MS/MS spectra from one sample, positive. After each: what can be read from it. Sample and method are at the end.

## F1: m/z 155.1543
55.054:14 C4H7+ / 72.937:9 / 73.076:81 C3H9N2+ / 83.085:10 C6H11+ / 90.948:11 / 97.065:3 / 99.044:2 / 109.065:2 / 113.964:9 / 131.974:4 / 155.154:100 C9H19N2+ (precursor)
The ion is C9H19N2+. Observed at 153 s.

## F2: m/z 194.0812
58.065:26 C3H8N+ / 67.946:5 / 92.049:5 C6H6N+ / 105.070:8 C8H9+ / 107.049:14 C7H7O+ / 120.081:7 C8H10N+ / 124.039:13 C6H6NO2+ / 134.096:12 / 135.044:100 C8H7O2+ / 136.112:8 / 142.978:13 / 148.076:6 C9H10NO+ / 150.091:8 C9H12NO+ / 151.063:7 / 152.071:5 C8H10NO2+ / 162.091:12 / 170.973:9 / 176.071:9 C10H10NO2+ / 176.107:7 / 176.143:13 / 177.139:13 / 194.081:45 C10H12NO3+ (precursor)
Ion C10H12NO3+, likely [M+H]+ of C10H11NO3; structure open. Observed at 153 s.

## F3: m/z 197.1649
70.065:4 / 81.070:3 / 83.060:4 / 84.081:5 C5H10N+ / 93.070:3 / 95.049:4 / 105.070:3 / 107.085:3 / 109.065:4 / 109.101:3 / 123.091:100 C7H11N2+ / 133.101:5 C10H13+ / 135.117:3 / 137.059:3 / 137.107:3 / 151.123:3 / 161.071:5 / 179.082:3 / 179.107:7 / 179.118:4 / 179.154:73 C11H19N2+ / 197.165:23 C11H21N2O+ (precursor)
The ion is C11H21N2O+. Observed at 153 s.

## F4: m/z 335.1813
72.081:18 C4H10N+ / 84.044:26 C4H6NO+ / 86.060:5 C4H8NO+ / 86.096:40 C5H12N+ / 98.060:6 C5H8NO+ / 103.039:16 C4H7O3+ / 126.055:18 C6H8NO2+ / 130.050:8 C5H8NO3+ / 132.102:39 C6H14NO2+ / 138.055:100 C7H8NO2+ / 144.065:25 C6H10NO3+ / 152.107:3 / 168.065:30 C8H10NO3+ / 170.117:6 C9H16NO2+ / 186.076:44 C8H12NO4+ / 198.112:32 C10H16NO3+ / 204.086:3 / 290.124:24 C12H20NO7+ / 317.151:3 / 317.172:6 / 318.155:13 C14H24NO7+ / 335.181:6 C14H27N2O7+ (precursor)
The ion is C14H27N2O7+. Class: Carboxylic acids and derivatives. Observed at 155 s.

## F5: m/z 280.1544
72.081:2 C4H10N+ / 100.075:5 C5H10NO+ / 114.055:2 C5H8NO2+ / 163.075:12 C10H11O2+ / 164.070:11 C9H10NO2+ / 164.107:2 C10H14NO+ / 174.091:4 C11H12NO+ / 188.070:6 / 189.078:6 C11H11NO2+• / 192.102:3 C11H14NO2+ / 209.165:3 / 218.154:5 C14H20NO+ / 220.097:3 C12H14NO3+ / 234.112:3 C13H16NO3+ / 234.149:5 C14H20NO2+ / 236.164:5 C14H22NO2+ / 244.133:5 C15H18NO2+ / 248.092:38 / 262.108:3 / 262.144:45 C15H20NO3+ / 262.179:3 / 280.154:100 C15H22NO4+ (precursor)
The ion is C15H22NO4+. Observed at 157 s.

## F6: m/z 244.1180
69.070:25 C5H9+ / 73.028:6 C3H5O2+ / 73.065:10 C4H9O+ / 84.044:3 / 85.028:15 C4H5O2+ / 86.096:19 C5H12N+ / 96.044:2 / 97.065:6 C6H9O+ / 107.085:3 / 115.075:2 / 121.101:2 / 130.050:15 C5H8NO3+ / 141.091:4 / 142.050:80 C6H8NO3+ / 156.065:7 C7H10NO3+ / 169.086:59 C9H13O3+ / 170.117:4 / 181.122:3 / 198.112:100 C10H16NO3+ / 244.118:84 C11H18NO5+ (precursor)
Ion C11H18NO5+, likely [M+H]+ of C11H17NO5; structure open. Observed at 154 s.
Chance of each structure for C11H17NO5 [M+H]+: CC(C)CC(C(=O)O)N1CC(C(=O)O)CC1=O (0.37); CCC(C)C(C(=O)O)N1CC(C(=O)O)CC1=O (0.05); none of these (0.58)

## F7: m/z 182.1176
70.065:4 / 81.070:5 C6H9+ / 82.029:4 / 93.070:4 C7H9+ / 94.065:6 C6H8N+ / 96.044:4 C5H6NO+ / 98.060:12 C5H8NO+ / 108.044:8 C6H6NO+ / 112.967:4 / 113.964:9 / 119.085:6 C9H11+ / 121.101:4 C9H13+ / 122.060:8 C7H8NO+ / 126.055:13 C6H8NO2+ / 136.076:5 C8H10NO+ / 136.112:5 C9H14N+ / 140.071:4 C7H10NO2+ / 147.080:9 C10H11O+ / 149.083:8 / 164.071:5 / 164.107:96 C10H14NO+ / 182.118:100 C10H16NO2+ (precursor)
The ion is C10H16NO2+. Observed at 154 s.

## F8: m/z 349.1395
213.102:5 C13H13N2O+ / 214.110:9 / 273.123:100 C15H17N2O3+ / 305.149:6 C16H21N2O4+ / 317.113:31 C16H17N2O5+ / 331.129:2 / 349.139:43 C17H21N2O6+ (precursor)
Ion C17H21N2O6+, likely [M+H]+ of C17H20N2O6; structure open. Observed at 155 s.

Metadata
MS platform: Orbitrap Fusion Lumos
Study design: Interlaboratory comparison of LC-MS analysis of marine dissolved organic matter and algal (Synechococcus) extracts. Samples are algal extract (A), marine DOM matrix (M) and mixtures of the two at different ratios, run in replicates alongside blanks and a QC mix.
This injection: method: positive mode, MS2, Orbitrap Fusion Lumos; material: algal extract
Dataset: DOM LCMS-Interlab Study 2021 Lab5, version 2
Repository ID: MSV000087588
